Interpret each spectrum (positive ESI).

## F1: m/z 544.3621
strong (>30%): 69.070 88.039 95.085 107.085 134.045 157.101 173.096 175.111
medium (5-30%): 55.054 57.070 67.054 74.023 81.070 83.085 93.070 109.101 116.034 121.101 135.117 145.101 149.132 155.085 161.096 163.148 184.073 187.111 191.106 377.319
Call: Peaks explained: 175.111 C12H15O+, 134.045 C4H8NO4+, 69.070 C5H9+. Composition C32H50NO6+; not identified further. Retention time: 7.3 min.

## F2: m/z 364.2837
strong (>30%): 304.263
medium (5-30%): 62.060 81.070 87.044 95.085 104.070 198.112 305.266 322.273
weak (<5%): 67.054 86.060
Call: Composition C22H38NO3+; not identified further. Retention time: 7.4 min.
Structure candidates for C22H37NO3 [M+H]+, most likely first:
CCC=CCC=CCC=CCCCCCCCC(=O)NCCOC(C)=O (in silico) (0.10)
other (0.90)

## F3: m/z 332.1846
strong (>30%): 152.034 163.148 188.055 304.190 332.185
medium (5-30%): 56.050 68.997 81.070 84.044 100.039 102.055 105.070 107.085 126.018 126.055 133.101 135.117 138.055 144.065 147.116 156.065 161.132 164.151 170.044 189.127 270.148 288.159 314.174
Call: Composition C19H26NO4+; not identified further. Retention time: 7.3 min.

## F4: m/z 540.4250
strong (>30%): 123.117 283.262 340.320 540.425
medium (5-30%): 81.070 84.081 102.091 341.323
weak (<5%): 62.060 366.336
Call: Composition C31H58NO6+; not identified further. Class: Fatty Acyls. Retention time: 7.5 min.

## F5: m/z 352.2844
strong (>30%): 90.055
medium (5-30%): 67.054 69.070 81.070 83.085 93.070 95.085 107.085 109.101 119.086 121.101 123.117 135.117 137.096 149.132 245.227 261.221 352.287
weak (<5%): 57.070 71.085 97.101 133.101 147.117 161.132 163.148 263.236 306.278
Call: [M+H]+ of FA 18:2 amide of alanine, C21H37NO3; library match, given at the level the spectrum supports. Class: N-acyl amide. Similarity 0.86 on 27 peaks. Retention time: 7.4 min.

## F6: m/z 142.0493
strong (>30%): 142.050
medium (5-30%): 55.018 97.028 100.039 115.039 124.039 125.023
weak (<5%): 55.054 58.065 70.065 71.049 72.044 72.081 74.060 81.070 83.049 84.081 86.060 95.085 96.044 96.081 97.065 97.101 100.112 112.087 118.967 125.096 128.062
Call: Composition C6H8NO3+; not identified further. Retention time: 7.3 min.

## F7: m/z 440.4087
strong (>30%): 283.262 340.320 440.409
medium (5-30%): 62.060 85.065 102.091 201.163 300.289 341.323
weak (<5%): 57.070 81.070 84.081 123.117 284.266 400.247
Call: Assigned ions: 340.320 C21H42NO2+, 283.262 C18H35O2+. C27H54NO3+; most likely C27H53NO3 as [M+H]+. No structure assigned. Class: Fatty Acyls. Retention time: 7.3 min.
Structure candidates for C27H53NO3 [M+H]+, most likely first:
CCCCCCCCCCCCCCCC(=O)OCCN1C(C)(C)CC(O)CC1(C)C (in silico) (0.20)
other (0.80)

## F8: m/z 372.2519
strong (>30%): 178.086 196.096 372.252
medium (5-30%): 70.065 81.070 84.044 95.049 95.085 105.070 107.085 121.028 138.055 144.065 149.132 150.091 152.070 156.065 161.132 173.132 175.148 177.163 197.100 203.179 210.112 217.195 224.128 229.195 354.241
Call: C23H34NO3+; most likely C23H33NO3 as [M+H]+. No structure assigned. Retention time: 7.3 min.

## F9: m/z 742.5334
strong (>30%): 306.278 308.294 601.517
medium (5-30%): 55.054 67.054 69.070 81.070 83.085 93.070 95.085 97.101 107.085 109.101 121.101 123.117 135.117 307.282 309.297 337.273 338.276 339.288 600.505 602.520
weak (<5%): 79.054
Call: Assigned ions: 308.294 C20H38NO+, 306.278 C20H36NO+. phosphatidylethanolamine; PE 36:3; C41H76NO8P; [M+H]+. Retention time: 7.4 min.

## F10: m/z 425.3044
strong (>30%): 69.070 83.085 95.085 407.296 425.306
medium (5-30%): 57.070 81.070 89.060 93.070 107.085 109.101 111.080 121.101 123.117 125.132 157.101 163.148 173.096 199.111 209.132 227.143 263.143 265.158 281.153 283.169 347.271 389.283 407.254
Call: Peaks explained: 83.085 C6H11+, 69.070 C5H9+. Composition C28H41O3+; not identified further. Class: Steroids and steroid derivatives. Retention time: 7.4 min.

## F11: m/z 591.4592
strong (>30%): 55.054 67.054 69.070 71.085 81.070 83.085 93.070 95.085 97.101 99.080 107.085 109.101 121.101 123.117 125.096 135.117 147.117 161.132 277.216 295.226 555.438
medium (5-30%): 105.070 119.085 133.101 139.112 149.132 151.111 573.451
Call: Fragments: 295.226 C18H31O3+, 277.216 C18H29O2+, 95.085 C7H11+, 81.070 C6H9+. Composition C36H63O6+; not identified further. Retention time: 7.4 min.

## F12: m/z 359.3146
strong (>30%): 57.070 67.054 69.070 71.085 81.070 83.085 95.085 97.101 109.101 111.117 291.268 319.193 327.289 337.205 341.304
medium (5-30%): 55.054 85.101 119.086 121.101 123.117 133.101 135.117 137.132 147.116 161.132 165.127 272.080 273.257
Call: Fragment formulas: 97.101 C7H13+, 83.085 C6H11+, 69.070 C5H9+. C21H43O4+; most likely C21H42O4 as [M+H]+. No structure assigned. Retention time: 7.5 min.

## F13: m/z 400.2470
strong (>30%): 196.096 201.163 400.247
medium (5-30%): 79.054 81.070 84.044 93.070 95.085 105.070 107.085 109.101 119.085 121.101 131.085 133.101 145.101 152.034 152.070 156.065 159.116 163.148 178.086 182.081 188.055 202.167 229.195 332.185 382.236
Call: Putatively Altersetin (C24H33NO4, [M+H]+): CC=CC=CC1C=CC2CC(C)CCC2C1(C)C(O)=C1C(=O)C(C(C)O)N=C1O Ambiguous: CC=CC=CC1C=CC2CC(C)CCC2C1(C)C(=O)c1c(O)[nH]c(C(C)O)c1O fits too. Class: Organoheterocyclic compounds > Pyrrolines. Retention time: 7.4 min.

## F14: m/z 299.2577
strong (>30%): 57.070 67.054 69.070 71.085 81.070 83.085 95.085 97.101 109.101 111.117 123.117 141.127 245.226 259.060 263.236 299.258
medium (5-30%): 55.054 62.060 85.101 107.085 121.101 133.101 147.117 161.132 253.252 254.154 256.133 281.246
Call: Composition C18H35O3+; not identified further. Class: Fatty Acyls. Retention time: 7.4 min.

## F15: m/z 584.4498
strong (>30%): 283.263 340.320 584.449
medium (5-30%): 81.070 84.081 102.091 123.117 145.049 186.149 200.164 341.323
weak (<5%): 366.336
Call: Peaks explained: 340.320 C21H42NO2+, 283.263 C18H35O2+. C33H62NO7+; most likely C33H61NO7 as [M+H]+. No structure assigned. Class: Fatty Acyls. Retention time: 7.4 min.
Structure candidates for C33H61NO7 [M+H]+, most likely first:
CCCCCCCCCCCCCCCC(=O)OCCN1C(C)(C)CC(OC(=O)CCC(=O)OCCO)CC1(C)C (in silico) (0.19)
other (0.81)

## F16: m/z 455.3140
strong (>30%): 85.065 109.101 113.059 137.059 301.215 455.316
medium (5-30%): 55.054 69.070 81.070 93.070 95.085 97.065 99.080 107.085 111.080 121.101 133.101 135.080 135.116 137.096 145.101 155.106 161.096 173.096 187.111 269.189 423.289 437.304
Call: Main product ions: 113.059 C6H9O2+, 109.101 C8H13+, 85.065 C5H9O+. Best ion formula, uncertain: C29H43O4+. Retention time: 7.4 min.

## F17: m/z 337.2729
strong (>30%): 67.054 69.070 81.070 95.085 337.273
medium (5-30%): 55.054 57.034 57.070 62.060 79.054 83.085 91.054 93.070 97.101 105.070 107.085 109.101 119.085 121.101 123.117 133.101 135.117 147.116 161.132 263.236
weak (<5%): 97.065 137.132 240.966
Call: Composition C21H37O3+; not identified further. Retention time: 7.5 min.

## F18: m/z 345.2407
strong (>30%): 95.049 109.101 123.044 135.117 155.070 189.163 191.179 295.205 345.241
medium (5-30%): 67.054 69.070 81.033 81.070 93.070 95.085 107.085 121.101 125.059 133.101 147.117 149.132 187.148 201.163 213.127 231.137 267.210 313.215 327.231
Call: Main product ions: 123.044 C7H7O2+, 95.049 C6H7O+. Composition C22H33O3+; not identified further. Class: Prenol lipids. Retention time: 7.3 min.
Structure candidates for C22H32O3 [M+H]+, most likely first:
Tricycloalternarene 5b, COC1CCC2=C(CC3C(C(C)=CCC=C(C)C)CCC3(C)O2)C1=O (0.09)
Tricycloalternarene 5a, COC1CCC(=O)C2=C1OC1(C)CCC(C(C)=CCC=C(C)C)C1C2 (0.06)
other (0.85)

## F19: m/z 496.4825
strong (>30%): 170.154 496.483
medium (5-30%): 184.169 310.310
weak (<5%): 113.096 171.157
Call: Main product ions: 310.310 C20H40NO+, 184.169 C11H22NO+, 170.154 C10H20NO+. C30H62N3O2+; most likely C30H61N3O2 as [M+H]+. No structure assigned. Class: Fatty Acyls. Retention time: 7.4 min.
Structure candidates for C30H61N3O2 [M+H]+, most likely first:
CCCCCCCCCCCCCCCC(=O)NCCCCNCCCNC(=O)CCCCCC (in silico) (0.11)
other (0.89)

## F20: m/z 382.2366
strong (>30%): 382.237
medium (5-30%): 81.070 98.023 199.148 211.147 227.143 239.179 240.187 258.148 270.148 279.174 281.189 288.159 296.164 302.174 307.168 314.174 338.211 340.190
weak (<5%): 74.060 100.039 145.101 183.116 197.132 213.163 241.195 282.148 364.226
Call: Composition C24H32NO3+; not identified further. Retention time: 7.3 min.
Structure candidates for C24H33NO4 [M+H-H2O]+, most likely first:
Altersetin, CC=CC=CC1C=CC2CC(C)CCC2C1(C)C(O)=C1C(=O)NC(C(C)O)C1=O (0.30)
other (0.70)

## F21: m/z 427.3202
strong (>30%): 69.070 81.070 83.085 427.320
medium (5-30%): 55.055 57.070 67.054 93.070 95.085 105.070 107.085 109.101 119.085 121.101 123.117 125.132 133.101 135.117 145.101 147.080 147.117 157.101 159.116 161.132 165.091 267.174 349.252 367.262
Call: Level 3: related to the [M+H]+ ion of Ergosterol peroxide, CC(C)C(C)C=CC(C)C1CCC2C1(C)CCC1C23C=CC2(CC(O)CCC12C)OO3, with -H2 (-2.0157 Da). Likely C28H42O3, observed as [M+H]+. Treat the relationship as a lead only. Retention time: 7.3 min.

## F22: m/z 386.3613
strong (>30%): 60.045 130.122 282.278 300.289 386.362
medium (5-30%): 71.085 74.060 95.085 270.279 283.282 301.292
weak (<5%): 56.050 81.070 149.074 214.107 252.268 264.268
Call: Composition C23H48NO3+; not identified further. Retention time: 7.2 min.

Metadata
Source: Alternaria
Mass spectrometer: Q Exactive
Preparation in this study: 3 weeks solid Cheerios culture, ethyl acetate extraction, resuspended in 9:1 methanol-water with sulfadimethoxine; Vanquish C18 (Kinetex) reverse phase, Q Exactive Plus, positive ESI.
Extract: ethyl acetate
Method: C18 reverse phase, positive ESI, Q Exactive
Time: 3 weeks
Material: fungal culture extract
Study: Chemical and Genetic Fungal Diversity
Tags: LCMS, ALTERNARIA
